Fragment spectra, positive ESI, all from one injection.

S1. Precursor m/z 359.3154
mz 71.0859 intens 0.12 <C5H11+>
mz 81.0699 intens 0.16 <C6H9+>
mz 83.0858 intens 0.12 <C6H11+>
mz 85.1015 intens 0.18 <C6H13+>
mz 95.0855 intens 0.37 <C7H11+>
mz 97.1010 intens 0.19 <C7H13+>
mz 109.1016 intens 0.22 <C8H13+>
mz 111.1171 intens 0.09 <C8H15+>
mz 113.1332 intens 0.05
mz 123.1174 intens 0.13 <C9H15+>
mz 137.1320 intens 0.06 <C10H17+>
mz 249.2583 intens 0.10 <C18H33+>
mz 267.2679 intens 0.84 <C18H35O+ loss of C3H8O3>
mz 268.2717 intens 0.15
mz 285.2796 intens 0.12 <C18H37O2+ loss of C3H6O2>
mz 341.3055 intens 1.00 <C21H41O3+ loss of H2O>
mz 342.3084 intens 0.22
Annotation: Tentative: MG 18:0 (C21H42O4, [M+H]+). Retention time: 975 s.

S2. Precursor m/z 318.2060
mz 79.0541 intens 0.04 <C6H7+>
mz 81.0693 intens 0.06 <C6H9+>
mz 92.0494 intens 0.06 <C6H6N+>
mz 93.0694 intens 0.06 <C7H9+>
mz 95.0860 intens 0.04
mz 97.0647 intens 0.05 <C6H9O+>
mz 107.0845 intens 0.04 <C8H11+>
mz 120.0439 intens 1.00 <C7H6NO+>
mz 121.0473 intens 0.07
mz 121.1013 intens 0.08 <C9H13+>
mz 138.0550 intens 0.18 <C7H8NO2+>
mz 163.1475 intens 0.17 <C12H19+>
mz 318.2052 intens 0.07 <precursor>
Annotation: The ion is C19H28NO3+. Retention time: 791 s.

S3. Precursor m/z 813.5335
mz 267.1922 intens 0.06 <C14H28NaO3+>
mz 315.1055 intens 0.39 <C12H20NaO8+>
mz 316.1078 intens 0.04
mz 333.1160 intens 0.05 <C12H22NaO9+>
mz 521.4212 intens 0.19 <C32H57O5+>
mz 522.4203 intens 0.07
mz 667.4778 intens 0.06 <C38H67O9+>
mz 813.5318 intens 1.00 <precursor>
Annotation: C42H78NaO13+; most likely C42H78O13 as [M+Na]+. No structure assigned. Retention time: 1115 s.
Chance of each structure for C42H78O13 [M+Na]+: CCCCCCCCCCCCCC(CC(=O)O)OC(=O)CC(CCCCCCCCCCC)OC1OC(C)C(O)C(O)C1OC1OC(C)C(O)C(O)C1O (in silico), p=0.08 | CCCCCCCCCCCCCC(CC(=O)OC(CCCCCCCCCCC)CC(=O)O)OC1OC(C)C(O)C(O)C1OC1OC(C)C(O)C(O)C1O (in silico), p=0.05 | something else, p=0.87

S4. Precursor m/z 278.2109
mz 80.0488 intens 0.02
mz 94.0671 intens 0.03
mz 95.0855 intens 0.03
mz 106.0653 intens 0.10 <C7H8N+>
mz 107.0725 intens 0.05
mz 108.0811 intens 0.04 <C7H10N+>
mz 120.0806 intens 0.28 <C8H10N+>
mz 121.0835 intens 0.03
mz 132.0808 intens 0.07 <C9H10N+>
mz 133.0893 intens 0.06
mz 134.0598 intens 0.09 <C8H8NO+>
mz 134.0967 intens 0.13 <C9H12N+>
mz 148.0761 intens 0.15 <C9H10NO+>
mz 149.0805 intens 0.03
mz 152.0716 intens 0.03
mz 162.0909 intens 0.02
mz 166.0875 intens 0.04
mz 218.1906 intens 0.71 <C15H24N+ loss of C2H4O2>
mz 219.1941 intens 0.14
mz 278.2117 intens 1.00 <precursor>
Annotation: C17H28NO2+; most likely C17H27NO2 as [M+H]+. No structure assigned. Retention time: 781 s.

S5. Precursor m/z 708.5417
mz 81.0697 intens 0.03 <C6H9+>
mz 95.0856 intens 0.03 <C7H11+>
mz 123.1161 intens 0.03 <C9H15+>
mz 126.0547 intens 0.10 <C6H8NO2+>
mz 144.0653 intens 0.09 <C6H10NO3+>
mz 149.1318 intens 0.04 <C11H17+>
mz 162.0753 intens 0.26 <C6H12NO4+>
mz 163.1470 intens 0.03
mz 180.0863 intens 0.52 <C6H14NO5+>
mz 191.1792 intens 0.05 <C14H23+>
mz 192.0869 intens 0.04
mz 204.0869 intens 0.07 <C8H14NO5+>
mz 222.0966 intens 0.22 <C8H16NO6+>
mz 690.5295 intens 0.11 <C41H72NO7+ loss of H2O>
mz 691.5338 intens 0.06
mz 708.5393 intens 1.00 <precursor>
Annotation: [M+H]+ of Bacteriohopanetetrol carbapseudopentose ether (C41H73NO8); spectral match. CC(CCC(O)C(O)C(O)COC1C(N)C(O)C(O)C1(O)CO)C1CCC2(C)C1CCC1(C)C2CCC2C3(C)CCCC(C)(C)C3CCC21C. Retention time: 912 s.

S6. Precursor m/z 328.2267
mz 95.0862 intens 0.01 <C7H11+>
mz 118.0650 intens 0.02 <C8H8N+>
mz 130.0647 intens 0.03 <C9H8N+>
mz 144.0807 intens 0.06 <C10H10N+>
mz 146.0593 intens 0.01 <C9H8NO+>
mz 158.0601 intens 0.02 <C10H8NO+>
mz 160.0753 intens 0.03 <C10H10NO+>
mz 172.0753 intens 0.09 <C11H10NO+>
mz 173.0834 intens 0.14 <C11H11NO+•>
mz 174.0899 intens 0.04
mz 176.0706 intens 0.04 <C10H10NO2+>
mz 184.0757 intens 0.04 <C12H10NO+>
mz 186.0926 intens 0.03
mz 189.0792 intens 0.02 <C11H11NO2+•>
mz 197.0833 intens 0.02 <C13H11NO+•>
mz 198.0915 intens 0.10 <C13H12NO+>
mz 199.0952 intens 0.01
mz 202.0851 intens 0.02 <C12H12NO2+>
mz 212.1062 intens 0.05 <C14H14NO+>
mz 216.1025 intens 0.01 <C13H14NO2+>
mz 226.1214 intens 0.03
mz 328.2268 intens 1.00 <precursor>
Annotation: C21H30NO2+ fits the precursor and fragments; [M+H]+ of C21H29NO2. Structure not assigned. Retention time: 749 s.

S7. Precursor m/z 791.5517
mz 83.0489 intens 0.05 <C5H7O+>
mz 85.0287 intens 0.14 <C4H5O2+>
mz 111.0444 intens 0.13 <C6H7O2+>
mz 129.0544 intens 0.24 <C6H9O3+>
mz 135.1167 intens 0.06 <C10H15+>
mz 147.0645 intens 0.24 <C6H11O4+>
mz 153.0539 intens 0.09 <C8H9O3+>
mz 171.0650 intens 0.11 <C8H11O4+>
mz 191.1797 intens 0.11 <C14H23+>
mz 209.1886 intens 0.25
mz 219.2128 intens 0.12
mz 227.2003 intens 0.19 <C14H27O2+>
mz 237.2207 intens 0.12 <C16H29O+>
mz 239.0904 intens 0.24 <C12H15O5+>
mz 255.2315 intens 0.18 <C16H31O2+>
mz 257.1029 intens 0.16
mz 275.1120 intens 0.21 <C12H19O7+>
mz 293.1222 intens 1.00 <C12H21O8+>
mz 294.1251 intens 0.11
mz 499.4350 intens 0.23 <C30H59O5+>
mz 500.4394 intens 0.09
Annotation: C42H79O13+; most likely C42H78O13 as [M+H]+. No structure assigned. Retention time: 1117 s.
Chance of each structure for C42H78O13 [M+H]+: CCCCCCCCCCCCCC(CC(=O)O)OC(=O)CC(CCCCCCCCCCC)OC1OC(C)C(O)C(O)C1OC1OC(C)C(O)C(O)C1O (in silico), p=0.09 | CCCCCCCCCCCCCC(CC(=O)OC(CCCCCCCCCCC)CC(=O)O)OC1OC(C)C(O)C(O)C1OC1OC(C)C(O)C(O)C1O (in silico), p=0.03 | something else, p=0.88

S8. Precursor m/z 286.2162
mz 81.0337 intens 0.03 <C5H5O+>
mz 91.0548 intens 0.03 <C7H7+>
mz 105.0338 intens 0.03 <C7H5O+>
mz 117.0701 intens 0.05 <C9H9+>
mz 120.0440 intens 0.02 <C7H6NO+>
mz 128.1423 intens 0.04 <C8H18N+>
mz 144.0795 intens 0.02
mz 151.1112 intens 0.05 <C10H15O+>
mz 158.0972 intens 0.03 <C11H12N+>
mz 173.0836 intens 0.07 <C11H11NO+•>
mz 183.1034 intens 0.04 <C13H13N+•>
mz 184.0750 intens 0.02
mz 186.0920 intens 0.03 <C12H12NO+>
mz 268.2064 intens 0.37 <C19H26N+ loss of H2O>
mz 269.2092 intens 0.09
mz 284.2009 intens 0.13
mz 286.2161 intens 1.00 <precursor>
Annotation: C19H28NO+; most likely C19H27NO as [M+H]+. No structure assigned. Retention time: 721 s.
Chance of each structure for C19H27NO [M+H]+: 1-(4-methylquinolin-2-yl)nonan-1-ol, CCCCCCCCC(O)c1cc(C)c2ccccc2n1, p=0.20 | something else, p=0.80

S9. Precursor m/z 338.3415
mz 69.0699 intens 0.05
mz 81.0698 intens 0.06 <C6H9+>
mz 83.0854 intens 0.13 <C6H11+>
mz 93.0700 intens 0.05 <C7H9+>
mz 95.0855 intens 0.08 <C7H11+>
mz 97.0647 intens 0.05 <C6H9O+>
mz 97.1011 intens 0.11 <C7H13+>
mz 100.0757 intens 0.06 <C5H10NO+>
mz 107.0855 intens 0.05 <C8H11+>
mz 109.1010 intens 0.04 <C8H13+>
mz 111.0803 intens 0.05 <C7H11O+>
mz 111.1167 intens 0.04 <C8H15+>
mz 114.0912 intens 0.05 <C6H12NO+>
mz 121.1010 intens 0.05 <C9H13+>
mz 125.0958 intens 0.03 <C8H13O+>
mz 128.1069 intens 0.03 <C7H14NO+>
mz 135.1168 intens 0.05 <C10H15+>
mz 149.1319 intens 0.03 <C11H17+>
mz 303.3037 intens 0.08 <C22H39+ loss of H2O + NH3>
mz 321.3144 intens 0.20 <C22H41O+ loss of NH3>
mz 322.3179 intens 0.05
mz 338.3408 intens 1.00 <precursor>
Annotation: [M+H]+ of FA 22:1 amide, C22H43NO; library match, given at the level the spectrum supports. Retention time: 1072 s.

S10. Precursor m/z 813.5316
mz 169.0471 intens 0.03 <C6H10NaO4+>
mz 267.1919 intens 0.04 <C14H28NaO3+>
mz 295.2254 intens 0.06 <C18H31O3+>
mz 315.1047 intens 0.47 <C12H20NaO8+>
mz 316.1091 intens 0.05
mz 333.1153 intens 0.06 <C12H22NaO9+>
mz 441.2809 intens 0.02 <C22H42NaO7+>
mz 521.4172 intens 0.24 <C30H58NaO5+>
mz 522.4207 intens 0.06
mz 559.3124 intens 0.04 <C28H47O11+>
mz 587.3425 intens 0.05 <C30H51O11+>
mz 667.4755 intens 0.07 <C36H68NaO9+>
mz 668.4804 intens 0.04
mz 813.5310 intens 1.00 <precursor>
Annotation: C42H78NaO13+; most likely C42H78O13 as [M+Na]+. No structure assigned. Retention time: 1116 s.
Chance of each structure for C42H78O13 [M+Na]+: CCCCCCCCCCCCCC(CC(=O)O)OC(=O)CC(CCCCCCCCCCC)OC1OC(C)C(O)C(O)C1OC1OC(C)C(O)C(O)C1O (in silico), p=0.08 | CCCCCCCCCCCCCC(CC(=O)OC(CCCCCCCCCCC)CC(=O)O)OC1OC(C)C(O)C(O)C1OC1OC(C)C(O)C(O)C1O (in silico), p=0.05 | something else, p=0.87

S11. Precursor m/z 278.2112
mz 73.0286 intens 0.06 <C3H5O2+>
mz 80.0494 intens 0.03 <C5H6N+>
mz 94.0651 intens 0.06 <C6H8N+>
mz 106.0653 intens 0.03 <C7H8N+>
mz 119.0721 intens 0.03
mz 120.0443 intens 0.11 <C7H6NO+>
mz 120.0810 intens 0.07 <C8H10N+>
mz 121.0502 intens 0.03
mz 122.0603 intens 0.03 <C7H8NO+>
mz 132.0812 intens 0.07 <C9H10N+>
mz 134.0599 intens 0.03 <C8H8NO+>
mz 134.0954 intens 0.07 <C9H12N+>
mz 138.0538 intens 0.03
mz 146.0965 intens 0.07 <C10H12N+>
mz 147.1026 intens 0.05
mz 206.1906 intens 0.23 <C14H24N+ loss of C3H4O2>
mz 207.1946 intens 0.02
mz 232.1692 intens 0.26 <C15H22NO+ loss of C2H6O>
mz 232.2035 intens 0.08
mz 233.1742 intens 0.04
mz 276.1949 intens 0.19
mz 278.2114 intens 1.00 <precursor>
Annotation: C17H28NO2+; most likely C17H27NO2 as [M+H]+. No structure assigned. Retention time: 724 s.
Chance of each structure for C17H27NO2 [M+H]+: CCCCCCCCNc1ccc(C(=O)CCO)cc1 (in silico), p=0.06 | 4-decyl-1-methylpyridin-1-ium-3-carboxylate, CCCCCCCCCCc1cc[n+](C)cc1C(=O)[O-], p=0.04 | something else, p=0.90

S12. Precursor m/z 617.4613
mz 83.0851 intens 0.10 <C6H11+>
mz 95.0854 intens 0.07 <C7H11+>
mz 97.0652 intens 0.08 <C6H9O+>
mz 97.1006 intens 0.09 <C7H13+>
mz 109.1010 intens 0.11 <C8H13+>
mz 111.0806 intens 0.06 <C7H11O+>
mz 111.1167 intens 0.07 <C8H15+>
mz 121.1010 intens 0.14 <C9H13+>
mz 125.0947 intens 0.09
mz 135.1159 intens 0.14 <C10H15+>
mz 139.1111 intens 0.07 <C9H15O+>
mz 153.1262 intens 0.10
mz 157.1214 intens 0.06 <C9H17O2+>
mz 191.1789 intens 0.47 <C14H23+>
mz 192.1823 intens 0.08
mz 209.1899 intens 0.52 <C14H25O+>
mz 227.2005 intens 1.00 <C14H27O2+>
mz 228.2035 intens 0.14
mz 245.2114 intens 0.32 <C14H29O3+>
mz 246.2126 intens 0.09
mz 453.3950 intens 0.09 <C28H53O4+>
mz 471.4042 intens 0.18 <C28H55O5+>
Annotation: C34H65O9+; most likely C34H64O9 as [M+H]+. No structure assigned. Retention time: 1102 s.
Chance of each structure for C34H64O9 [M+H]+: CCCCCCCCCCCC(CC(=O)O)OC(=O)CC(CCCCCCCCCCC)OC1OC(C)C(O)C(O)C1O, p=0.44 | something else, p=0.56

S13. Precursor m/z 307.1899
mz 111.0072 intens 0.03
mz 113.0597 intens 0.04
mz 125.0595 intens 0.03
mz 139.0388 intens 0.04
mz 141.0545 intens 0.08 <C7H9O3+>
mz 167.0337 intens 1.00 <C8H7O4+>
mz 167.1430 intens 0.04 <C11H19O+>
mz 168.0372 intens 0.08
mz 181.0854 intens 0.05 <C10H13O3+>
mz 185.0447 intens 0.29
mz 197.0810 intens 0.04
mz 209.0815 intens 0.04
mz 251.1639 intens 0.10 <C15H23O3+ loss of C3H4O>
mz 261.1852 intens 0.05 <C17H25O2+ loss of CH2O2>
mz 279.1954 intens 0.12 <C17H27O3+ loss of CO>
mz 289.1796 intens 0.08 <C18H25O3+ loss of H2O>
mz 307.1906 intens 0.91 <precursor>
Annotation: The ion is C18H27O4+. Retention time: 725 s.

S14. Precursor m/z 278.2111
mz 73.0283 intens 0.06 <C3H5O2+>
mz 80.0494 intens 0.03 <C5H6N+>
mz 94.0651 intens 0.09 <C6H8N+>
mz 106.0654 intens 0.05 <C7H8N+>
mz 118.0651 intens 0.04 <C8H8N+>
mz 119.0730 intens 0.03
mz 120.0443 intens 0.13 <C7H6NO+>
mz 120.0802 intens 0.11 <C8H10N+>
mz 121.0865 intens 0.03
mz 132.0810 intens 0.13 <C9H10N+>
mz 133.0873 intens 0.03
mz 134.0597 intens 0.04 <C8H8NO+>
mz 134.0960 intens 0.09 <C9H12N+>
mz 146.0959 intens 0.12 <C10H12N+>
mz 147.1021 intens 0.07
mz 206.1898 intens 0.21 <C14H24N+ loss of C3H4O2>
mz 218.1892 intens 0.03 <C15H24N+ loss of C2H4O2>
mz 232.1693 intens 0.36 <C15H22NO+ loss of C2H6O>
mz 232.2051 intens 0.10 <C16H26N+ loss of CH2O2>
mz 233.1719 intens 0.06
mz 276.1954 intens 0.35
mz 278.2109 intens 1.00 <precursor>
Annotation: C17H28NO2+; most likely C17H27NO2 as [M+H]+. No structure assigned. Retention time: 723 s.
Chance of each structure for C17H27NO2 [M+H]+: CCCCCCCCNc1ccc(C(=O)CCO)cc1 (in silico), p=0.06 | 4-decyl-1-methylpyridin-1-ium-3-carboxylate, CCCCCCCCCCc1cc[n+](C)cc1C(=O)[O-], p=0.04 | something else, p=0.90

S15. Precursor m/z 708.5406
mz 95.0856 intens 0.06 <C7H11+>
mz 123.1176 intens 0.06 <C9H15+>
mz 126.0546 intens 0.13 <C6H8NO2+>
mz 144.0660 intens 0.10 <C6H10NO3+>
mz 162.0760 intens 0.46 <C6H12NO4+>
mz 180.0863 intens 0.80 <C6H14NO5+>
mz 186.0740 intens 0.05
mz 191.1792 intens 0.05 <C14H23+>
mz 192.0872 intens 0.06
mz 204.0866 intens 0.08 <C8H14NO5+>
mz 222.0966 intens 0.29 <C8H16NO6+>
mz 672.5192 intens 0.07
mz 690.5289 intens 0.10 <C41H72NO7+ loss of H2O>
mz 691.5370 intens 0.06
mz 708.5399 intens 1.00 <precursor>
Annotation: [M+H]+ of C41H73NO8. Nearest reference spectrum Bacteriohopanetetrol carbapseudopentose ether, CC(CCC(O)C(O)C(O)COC1C(N)C(O)C(O)C1(O)CO)C1CCC2(C)C1CCC1(C)C2CCC2C3(C)CCCC(C)(C)C3CCC21C; the fit is partial, so an isomer is as likely. Retention time: 910 s.

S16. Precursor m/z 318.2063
mz 83.0854 intens 0.04
mz 92.0495 intens 0.06 <C6H6N+>
mz 97.1009 intens 0.05 <C7H13+>
mz 120.0446 intens 1.00 <C7H6NO+>
mz 121.0478 intens 0.10
mz 181.1591 intens 0.23 <C12H21O+>
mz 182.1619 intens 0.04
Annotation: The ion is C19H28NO3+. Retention time: 838 s.

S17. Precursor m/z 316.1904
mz 134.0595 intens 0.11 <C8H8NO+>
mz 188.0714 intens 0.09 <C11H10NO2+>
mz 189.0781 intens 0.25 <C11H11NO2+•>
mz 190.0821 intens 0.04
mz 200.0705 intens 0.08 <C12H10NO2+>
mz 202.0862 intens 0.07 <C12H12NO2+>
mz 213.0784 intens 0.16 <C13H11NO2+•>
mz 214.0865 intens 0.32 <C13H12NO2+>
mz 215.0909 intens 0.12
mz 226.0859 intens 0.06
mz 227.0951 intens 0.11
mz 228.1010 intens 0.13 <C14H14NO2+ loss of C5H12O>
mz 242.1174 intens 0.11 <C15H16NO2+ loss of C4H10O>
mz 298.1809 intens 0.24 <C19H24NO2+ loss of H2O>
mz 299.1842 intens 0.05
mz 314.1732 intens 0.12
mz 316.1908 intens 1.00 <precursor>
Annotation: C19H26NO3+; most likely C19H25NO3 as [M+H]+. No structure assigned. Retention time: 751 s.

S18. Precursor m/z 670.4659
mz 81.0699 intens 0.04
mz 85.1015 intens 0.06 <C6H13+>
mz 95.0858 intens 0.08 <C7H11+>
mz 99.1164 intens 0.03
mz 107.0856 intens 0.06 <C8H11+>
mz 109.1011 intens 0.06 <C8H13+>
mz 111.0437 intens 0.09 <C6H7O2+>
mz 119.0854 intens 1.00 <C9H11+>
mz 120.0891 intens 0.07
mz 129.0544 intens 0.10 <C6H9O3+>
mz 135.0798 intens 0.15 <C9H11O+>
mz 239.2371 intens 0.15 <C16H31O+>
mz 385.2957 intens 0.26 <C22H41O5+>
mz 501.3561 intens 0.08 <C31H49O5+>
mz 519.3672 intens 0.24 <C31H51O6+>
mz 520.3729 intens 0.10
mz 653.4400 intens 0.18 <C40H61O7+ loss of NH3>
mz 654.4406 intens 0.12
Annotation: Tentative composition C40H64NO7+. Retention time: 1154 s.

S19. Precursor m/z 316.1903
mz 134.0595 intens 0.12 <C8H8NO+>
mz 160.0760 intens 0.03 <C10H10NO+>
mz 188.0709 intens 0.07 <C11H10NO2+>
mz 189.0781 intens 0.30 <C11H11NO2+•>
mz 190.0820 intens 0.04
mz 200.0692 intens 0.08
mz 202.0863 intens 0.07 <C12H12NO2+>
mz 213.0777 intens 0.20 <C13H11NO2+•>
mz 214.0856 intens 0.34 <C13H12NO2+>
mz 215.0932 intens 0.09 <C13H13NO2+•>
mz 226.0859 intens 0.06
mz 227.0938 intens 0.11 <C14H13NO2+•>
mz 228.1005 intens 0.12
mz 229.1062 intens 0.04
mz 242.1179 intens 0.09 <C15H16NO2+ loss of C4H10O>
mz 298.1804 intens 0.20 <C19H24NO2+ loss of H2O>
mz 299.1842 intens 0.07
mz 316.1902 intens 1.00 <precursor>
Annotation: C19H26NO3+; most likely C19H25NO3 as [M+H]+. No structure assigned. Likely class: Quinolines and derivatives. Retention time: 749 s.

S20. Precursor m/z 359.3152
mz 67.0540 intens 0.03 <C5H7+>
mz 69.0701 intens 0.04 <C5H9+>
mz 71.0855 intens 0.12 <C5H11+>
mz 81.0698 intens 0.22 <C6H9+>
mz 83.0861 intens 0.12 <C6H11+>
mz 85.1014 intens 0.20 <C6H13+>
mz 95.0855 intens 0.42 <C7H11+>
mz 97.1011 intens 0.19 <C7H13+>
mz 99.1176 intens 0.04 <C7H15+>
mz 109.1014 intens 0.29 <C8H13+>
mz 111.1170 intens 0.12 <C8H15+>
mz 123.1168 intens 0.14 <C9H15+>
mz 127.1477 intens 0.03
mz 137.1324 intens 0.10 <C10H17+>
mz 151.1475 intens 0.04 <C11H19+>
mz 249.2575 intens 0.08 <C18H33+>
mz 267.2681 intens 0.87 <C18H35O+ loss of C3H8O3>
mz 268.2730 intens 0.17
mz 285.2787 intens 0.12 <C18H37O2+ loss of C3H6O2>
mz 341.3049 intens 1.00 <C21H41O3+ loss of H2O>
mz 342.3087 intens 0.23
Annotation: Level 3: C21H42O4 | [M+H]+ | MG 18:0 or isomer. Branching and the place of the chain on the backbone are not determined. Retention time: 977 s.

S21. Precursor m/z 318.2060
mz 79.0541 intens 0.06 <C6H7+>
mz 81.0699 intens 0.05 <C6H9+>
mz 92.0493 intens 0.07 <C6H6N+>
mz 93.0696 intens 0.08 <C7H9+>
mz 97.0636 intens 0.05
mz 107.0858 intens 0.07 <C8H11+>
mz 120.0441 intens 1.00 <C7H6NO+>
mz 121.0455 intens 0.08
mz 121.1001 intens 0.06 <C9H13+>
mz 138.0548 intens 0.17 <C7H8NO2+>
mz 163.1474 intens 0.17 <C12H19+>
mz 204.0474 intens 0.10
mz 318.2044 intens 0.08 <precursor>
Annotation: The ion is C19H28NO3+. Retention time: 792 s.

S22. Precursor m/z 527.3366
mz 69.0696 intens 0.07 <C5H9+>
mz 83.0853 intens 0.29 <C6H11+>
mz 95.0850 intens 0.04 <C7H11+>
mz 97.1011 intens 0.18 <C7H13+>
mz 145.1010 intens 0.04
mz 167.1425 intens 1.00 <C11H19O+>
mz 168.1463 intens 0.09
mz 175.0752 intens 0.04
mz 315.1940 intens 0.03
mz 343.1881 intens 0.03
mz 465.3368 intens 0.06 <C31H45O3+ loss of CH2O3>
mz 483.3449 intens 0.19 <C31H47O4+ loss of CO2>
mz 484.3485 intens 0.05
mz 509.3239 intens 0.25 <C32H45O5+ loss of H2O>
mz 510.3285 intens 0.07
mz 527.3352 intens 0.45 <precursor>
Annotation: The ion is C32H47O6+. Retention time: 942 s.

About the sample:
Organism or sample type: Burkholderia
Acquired on: impact
Sample metadata: strain: Burkholderia multivorans CF-1; time: 48 h; medium: LB; extract: solid-phase extraction
Data set: Burkholderia trimethoprim LB
Tags: Burkholderia, Trimethoprim
MassIVE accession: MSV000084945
